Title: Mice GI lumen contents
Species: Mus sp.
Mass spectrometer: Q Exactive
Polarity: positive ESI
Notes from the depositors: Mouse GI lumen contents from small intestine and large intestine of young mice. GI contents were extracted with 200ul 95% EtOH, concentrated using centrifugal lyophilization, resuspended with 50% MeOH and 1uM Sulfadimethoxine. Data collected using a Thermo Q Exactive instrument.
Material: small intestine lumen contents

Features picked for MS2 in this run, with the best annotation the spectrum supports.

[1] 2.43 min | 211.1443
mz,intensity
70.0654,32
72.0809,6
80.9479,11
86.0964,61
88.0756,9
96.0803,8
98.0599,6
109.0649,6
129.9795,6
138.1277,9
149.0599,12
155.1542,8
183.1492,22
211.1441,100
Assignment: Main product ions: 86.0964 C5H12N+, 70.0654 C4H8N+. [M+H]+ of C11H18N2O2. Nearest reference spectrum Cyclo(proline-leucine), C1(=O)C(CC(C)C)NC(=O)C2CCCN12; the fit is partial, so an isomer is as likely.

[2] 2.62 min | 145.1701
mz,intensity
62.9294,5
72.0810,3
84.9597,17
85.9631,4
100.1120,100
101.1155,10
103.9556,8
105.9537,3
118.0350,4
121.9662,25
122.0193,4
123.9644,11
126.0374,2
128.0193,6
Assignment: Likely formula C8H20N2 ([M+H]+, ion C8H21N2+).
Structure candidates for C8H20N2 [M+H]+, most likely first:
N,N'-diethylbutane-1,4-diamine, CCNCCCCNCC, p=0.27
none of these, p=0.73

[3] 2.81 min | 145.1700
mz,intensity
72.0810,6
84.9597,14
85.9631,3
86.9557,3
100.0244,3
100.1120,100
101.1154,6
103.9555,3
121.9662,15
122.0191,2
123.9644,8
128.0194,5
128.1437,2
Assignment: Assigned ions: 100.1120 C6H14N+, 72.0810 C4H10N+. Likely formula C8H20N2 ([M+H]+, ion C8H21N2+).
Structure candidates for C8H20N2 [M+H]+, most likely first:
N,N'-diethylbutane-1,4-diamine, CCNCCCCNCC, p=0.27
none of these, p=0.73

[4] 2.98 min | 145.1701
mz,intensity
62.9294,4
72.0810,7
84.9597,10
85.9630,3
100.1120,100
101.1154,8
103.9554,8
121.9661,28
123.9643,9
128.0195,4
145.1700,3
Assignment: Peaks explained: 100.1120 C6H14N+, 72.0810 C4H10N+. Likely formula C8H20N2 ([M+H]+, ion C8H21N2+). Likely class: Organonitrogen compounds.
Structure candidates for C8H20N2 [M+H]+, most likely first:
N,N'-diethylbutane-1,4-diamine, CCNCCCCNCC, p=0.27
none of these, p=0.73

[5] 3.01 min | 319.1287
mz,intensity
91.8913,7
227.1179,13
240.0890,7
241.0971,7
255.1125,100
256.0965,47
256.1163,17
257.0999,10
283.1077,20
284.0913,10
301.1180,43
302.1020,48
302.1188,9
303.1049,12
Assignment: Peaks explained: 302.1020 C16H16NO5+, 256.0965 C15H14NO3+, 255.1125 C15H15N2O2+. Likely formula C16H18N2O5 ([M+H]+, ion C16H19N2O5+).
Structure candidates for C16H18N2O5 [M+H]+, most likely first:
C=CC1=C(C)C(=O)NC1=CC1(O)NC(=O)C(CCC(=O)O)=C1C, p=0.16
C=CC1=C(C)C(=O)NC1(O)C=C1NC(=O)C(CCC(=O)O)=C1C, p=0.15
C=CC1=C(C)C(O)(C=C2NC(=O)C(CCC(=O)O)=C2C)NC1=O, p=0.12
C=CC1=C(C)C(=CC2(O)NC(=O)C(CCC(=O)O)=C2C)NC1=O, p=0.12
none of these, p=0.45

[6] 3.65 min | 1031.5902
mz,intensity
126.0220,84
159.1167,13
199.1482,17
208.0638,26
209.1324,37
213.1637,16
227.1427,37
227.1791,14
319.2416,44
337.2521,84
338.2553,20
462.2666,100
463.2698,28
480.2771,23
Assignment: Main product ions: 480.2771 C26H42NO5S+, 462.2666 C26H40NO4S+, 227.1427 C16H19O+, 208.0638 C7H14NO4S+, 199.1482 C15H19+, 126.0220 C2H8NO3S+. The ion is C52H91N2O14S2+.
Structure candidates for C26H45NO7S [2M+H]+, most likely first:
Taurocholic acid, CC(CCC(=O)NCCS(=O)(=O)O)C1CCC2C3C(O)CC4CC(O)CCC4(C)C3CC(O)C12C, p=0.30
none of these, p=0.70

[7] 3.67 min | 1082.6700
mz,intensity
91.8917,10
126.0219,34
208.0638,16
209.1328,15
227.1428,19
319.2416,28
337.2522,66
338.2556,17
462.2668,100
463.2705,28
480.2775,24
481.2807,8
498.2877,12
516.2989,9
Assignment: No confident match or formula.

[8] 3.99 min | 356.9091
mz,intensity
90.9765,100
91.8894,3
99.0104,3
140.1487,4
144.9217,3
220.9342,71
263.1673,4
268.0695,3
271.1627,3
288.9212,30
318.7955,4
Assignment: Unassigned.

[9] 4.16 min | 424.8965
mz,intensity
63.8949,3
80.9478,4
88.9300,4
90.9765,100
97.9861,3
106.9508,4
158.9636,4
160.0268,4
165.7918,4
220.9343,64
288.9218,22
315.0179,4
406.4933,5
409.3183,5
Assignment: Unknown.

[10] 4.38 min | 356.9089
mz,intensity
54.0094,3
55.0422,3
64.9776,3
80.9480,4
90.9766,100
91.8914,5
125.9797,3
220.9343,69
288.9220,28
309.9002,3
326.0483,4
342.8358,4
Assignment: Unassigned.

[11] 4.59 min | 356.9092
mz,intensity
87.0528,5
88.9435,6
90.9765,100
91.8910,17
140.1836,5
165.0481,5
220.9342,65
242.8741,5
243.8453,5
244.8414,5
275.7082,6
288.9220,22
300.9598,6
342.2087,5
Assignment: Not annotated.

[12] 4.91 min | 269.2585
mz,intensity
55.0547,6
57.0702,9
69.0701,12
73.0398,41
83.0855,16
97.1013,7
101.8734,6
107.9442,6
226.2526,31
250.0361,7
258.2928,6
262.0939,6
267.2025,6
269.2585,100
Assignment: Assigned ions: 226.2526 C15H32N+, 83.0855 C6H11+, 73.0398 C2H5N2O+, 69.0701 C5H9+. The ion is C16H33N2O+.

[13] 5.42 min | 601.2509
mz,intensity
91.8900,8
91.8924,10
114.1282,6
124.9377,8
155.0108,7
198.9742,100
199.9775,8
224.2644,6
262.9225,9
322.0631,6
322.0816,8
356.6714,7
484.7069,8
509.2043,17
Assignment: No confident match or formula.

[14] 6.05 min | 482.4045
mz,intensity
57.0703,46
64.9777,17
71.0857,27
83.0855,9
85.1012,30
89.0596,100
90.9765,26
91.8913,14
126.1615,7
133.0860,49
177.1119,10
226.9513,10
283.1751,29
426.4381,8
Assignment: Assigned ions: 283.1751 C12H27O7+, 85.1012 C6H13+, 83.0855 C6H11+, 71.0857 C5H11+, 57.0703 C4H9+. Likely formula C25H52O7 ([M+NH4]+, ion C25H56NO7+).
Structure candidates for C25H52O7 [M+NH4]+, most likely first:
CCCCCCCCCCCCCOCCOCCOCCOCCOCCOCCO, p=0.30
CC(C)CCCCCCCCCCOCCOCCOCCOCCOCCOCCO, p=0.11
none of these, p=0.59

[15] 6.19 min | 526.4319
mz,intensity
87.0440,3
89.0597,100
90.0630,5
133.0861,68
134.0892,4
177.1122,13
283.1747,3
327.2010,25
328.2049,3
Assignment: Likely formula C27H56O8 ([M+NH4]+, ion C27H60NO8+).
Structure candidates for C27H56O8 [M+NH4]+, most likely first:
CCCCCCCCCCCCCOCCOCCOCCOCCOCCOCCOCCO, p=0.19
CCCCCCCCCCCC(C)OCCOCCOCCOCCOCCOCCOCCO (in silico), p=0.10
none of these, p=0.71

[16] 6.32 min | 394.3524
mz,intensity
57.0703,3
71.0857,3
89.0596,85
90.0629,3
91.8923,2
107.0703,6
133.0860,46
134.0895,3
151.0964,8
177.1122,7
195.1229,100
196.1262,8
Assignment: Assigned ions: 195.1229 C8H19O5+, 151.0964 C6H15O4+, 107.0703 C4H11O3+. Likely formula C21H44O5 ([M+NH4]+, ion C21H48NO5+). Likely class: Organooxygen compounds.
Structure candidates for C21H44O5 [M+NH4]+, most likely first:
2-[2-[2-(2-tridecoxyethoxy)ethoxy]ethoxy]ethanol, CCCCCCCCCCCCCOCCOCCOCCOCCO, p=0.13
2-[2-[2-(2-tridecan-7-yloxyethoxy)ethoxy]ethoxy]ethanol, CCCCCCC(CCCCCC)OCCOCCOCCOCCO, p=0.06
CCCCCCCCCCCC(C)OCCOCCOCCOCCO (in silico), p=0.04
none of these, p=0.77

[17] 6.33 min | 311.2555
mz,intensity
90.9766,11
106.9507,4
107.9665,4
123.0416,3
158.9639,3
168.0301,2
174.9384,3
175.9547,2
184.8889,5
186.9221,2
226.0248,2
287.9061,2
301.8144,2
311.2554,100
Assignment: No annotation.

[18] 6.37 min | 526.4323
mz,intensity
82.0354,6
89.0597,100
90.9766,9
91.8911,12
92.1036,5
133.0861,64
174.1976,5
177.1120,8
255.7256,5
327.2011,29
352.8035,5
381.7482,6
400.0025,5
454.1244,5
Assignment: Likely formula C27H56O8 ([M+NH4]+, ion C27H60NO8+). Likely class: Organooxygen compounds.
Structure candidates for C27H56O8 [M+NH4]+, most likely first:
CCCCCCCCCCCCCOCCOCCOCCOCCOCCOCCOCCO, p=0.19
CCCCCCCCCCCC(C)OCCOCCOCCOCCOCCOCCOCCO (in silico), p=0.10
none of these, p=0.71

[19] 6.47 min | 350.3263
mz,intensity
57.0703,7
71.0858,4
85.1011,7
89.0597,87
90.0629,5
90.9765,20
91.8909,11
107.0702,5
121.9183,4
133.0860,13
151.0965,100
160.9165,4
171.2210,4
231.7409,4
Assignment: Main product ions: 151.0965 C6H15O4+, 107.0702 C4H11O3+, 85.1011 C6H13+, 57.0703 C4H9+. Likely formula C19H40O4 ([M+NH4]+, ion C19H44NO4+).
Structure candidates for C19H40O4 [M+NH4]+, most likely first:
2-[2-(2-tridecoxyethoxy)ethoxy]ethanol, CCCCCCCCCCCCCOCCOCCOCCO, p=0.50
2-[2-(2-tridecan-2-yloxyethoxy)ethoxy]ethanol, CCCCCCCCCCCC(C)OCCOCCOCCO, p=0.09
none of these, p=0.41

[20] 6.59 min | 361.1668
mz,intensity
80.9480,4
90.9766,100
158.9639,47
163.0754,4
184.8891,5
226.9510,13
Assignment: Unknown.

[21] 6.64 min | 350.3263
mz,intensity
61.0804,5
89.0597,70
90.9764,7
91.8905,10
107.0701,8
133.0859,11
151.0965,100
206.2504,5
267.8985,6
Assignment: Peaks explained: 151.0965 C6H15O4+, 107.0701 C4H11O3+. Likely formula C19H40O4 ([M+NH4]+, ion C19H44NO4+).
Structure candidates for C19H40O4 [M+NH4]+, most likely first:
2-[2-(2-tridecoxyethoxy)ethoxy]ethanol, CCCCCCCCCCCCCOCCOCCOCCO, p=0.50
2-[2-(2-tridecan-2-yloxyethoxy)ethoxy]ethanol, CCCCCCCCCCCC(C)OCCOCCOCCO, p=0.09
none of these, p=0.41

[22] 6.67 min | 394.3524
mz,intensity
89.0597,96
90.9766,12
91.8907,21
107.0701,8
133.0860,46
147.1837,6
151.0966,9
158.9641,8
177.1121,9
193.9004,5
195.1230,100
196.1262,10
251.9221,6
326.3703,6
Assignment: Likely formula C21H44O5 ([M+NH4]+, ion C21H48NO5+).
Structure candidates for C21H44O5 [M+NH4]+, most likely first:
2-[2-[2-(2-tridecoxyethoxy)ethoxy]ethoxy]ethanol, CCCCCCCCCCCCCOCCOCCOCCOCCO, p=0.13
2-[2-[2-(2-tridecan-7-yloxyethoxy)ethoxy]ethoxy]ethanol, CCCCCCC(CCCCCC)OCCOCCOCCOCCO, p=0.06
CCCCCCCCCCCC(C)OCCOCCOCCOCCO (in silico), p=0.04
none of these, p=0.77

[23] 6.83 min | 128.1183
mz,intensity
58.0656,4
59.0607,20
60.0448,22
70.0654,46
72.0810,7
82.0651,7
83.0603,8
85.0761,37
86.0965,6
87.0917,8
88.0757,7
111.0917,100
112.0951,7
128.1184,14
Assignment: Main product ions: 111.0917 C6H11N2+, 85.0761 C4H9N2+, 70.0654 C4H8N+, 59.0607 C2H7N2+. The ion is C6H14N3+.
Structure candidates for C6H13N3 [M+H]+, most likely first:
2-(2-methyl-4,5-dihydroimidazol-1-yl)ethanamine, CC1=NCCN1CCN, p=0.10
none of these, p=0.90

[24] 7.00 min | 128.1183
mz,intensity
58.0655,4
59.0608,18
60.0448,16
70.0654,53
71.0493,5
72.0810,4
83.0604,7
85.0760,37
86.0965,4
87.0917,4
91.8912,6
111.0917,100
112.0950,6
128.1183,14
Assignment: Peaks explained: 111.0917 C6H11N2+, 70.0654 C4H8N+. The ion is C6H14N3+.
Structure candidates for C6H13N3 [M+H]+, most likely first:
2-(2-methyl-4,5-dihydroimidazol-1-yl)ethanamine, CC1=NCCN1CCN, p=0.10
none of these, p=0.90

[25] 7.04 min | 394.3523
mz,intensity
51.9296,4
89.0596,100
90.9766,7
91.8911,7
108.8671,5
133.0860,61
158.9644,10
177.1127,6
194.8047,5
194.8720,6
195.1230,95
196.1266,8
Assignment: Likely formula C21H44O5 ([M+NH4]+, ion C21H48NO5+). Likely class: Organooxygen compounds.
Structure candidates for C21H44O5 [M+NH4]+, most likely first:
2-[2-[2-(2-tridecoxyethoxy)ethoxy]ethoxy]ethanol, CCCCCCCCCCCCCOCCOCCOCCOCCO, p=0.13
2-[2-[2-(2-tridecan-7-yloxyethoxy)ethoxy]ethoxy]ethanol, CCCCCCC(CCCCCC)OCCOCCOCCOCCO, p=0.06
CCCCCCCCCCCC(C)OCCOCCOCCOCCO (in silico), p=0.04
none of these, p=0.77

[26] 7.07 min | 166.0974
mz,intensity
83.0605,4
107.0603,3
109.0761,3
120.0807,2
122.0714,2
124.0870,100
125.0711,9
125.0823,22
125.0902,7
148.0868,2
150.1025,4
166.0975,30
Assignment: The ion is C8H12N3O+.

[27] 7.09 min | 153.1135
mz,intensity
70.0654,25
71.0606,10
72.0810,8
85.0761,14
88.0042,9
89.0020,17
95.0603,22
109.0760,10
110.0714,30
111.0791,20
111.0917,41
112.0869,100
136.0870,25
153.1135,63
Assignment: Fragments: 112.0869 C5H10N3+, 111.0917 C6H11N2+. The ion is C7H13N4+.

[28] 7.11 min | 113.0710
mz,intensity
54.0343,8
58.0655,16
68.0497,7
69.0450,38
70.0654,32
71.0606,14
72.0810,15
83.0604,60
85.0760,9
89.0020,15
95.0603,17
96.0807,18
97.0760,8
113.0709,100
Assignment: The ion is C5H9N2O+.

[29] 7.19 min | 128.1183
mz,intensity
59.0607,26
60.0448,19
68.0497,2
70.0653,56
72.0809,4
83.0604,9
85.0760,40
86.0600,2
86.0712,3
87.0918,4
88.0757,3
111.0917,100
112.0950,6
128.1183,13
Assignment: Fragment formulas: 111.0917 C6H11N2+, 85.0760 C4H9N2+, 70.0653 C4H8N+, 59.0607 C2H7N2+. The ion is C6H14N3+.
Structure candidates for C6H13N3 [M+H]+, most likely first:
2-(2-methyl-4,5-dihydroimidazol-1-yl)ethanamine, CC1=NCCN1CCN, p=0.10
none of these, p=0.90

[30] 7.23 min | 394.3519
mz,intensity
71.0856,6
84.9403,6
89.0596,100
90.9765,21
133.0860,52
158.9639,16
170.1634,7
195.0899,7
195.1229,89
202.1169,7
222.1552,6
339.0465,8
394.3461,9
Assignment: Assigned ions: 195.1229 C8H19O5+, 71.0856 C5H11+. Likely formula C21H44O5 ([M+NH4]+, ion C21H48NO5+).
Structure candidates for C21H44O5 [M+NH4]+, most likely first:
2-[2-[2-(2-tridecoxyethoxy)ethoxy]ethoxy]ethanol, CCCCCCCCCCCCCOCCOCCOCCOCCO, p=0.13
2-[2-[2-(2-tridecan-7-yloxyethoxy)ethoxy]ethoxy]ethanol, CCCCCCC(CCCCCC)OCCOCCOCCOCCO, p=0.06
CCCCCCCCCCCC(C)OCCOCCOCCOCCO (in silico), p=0.04
none of these, p=0.77
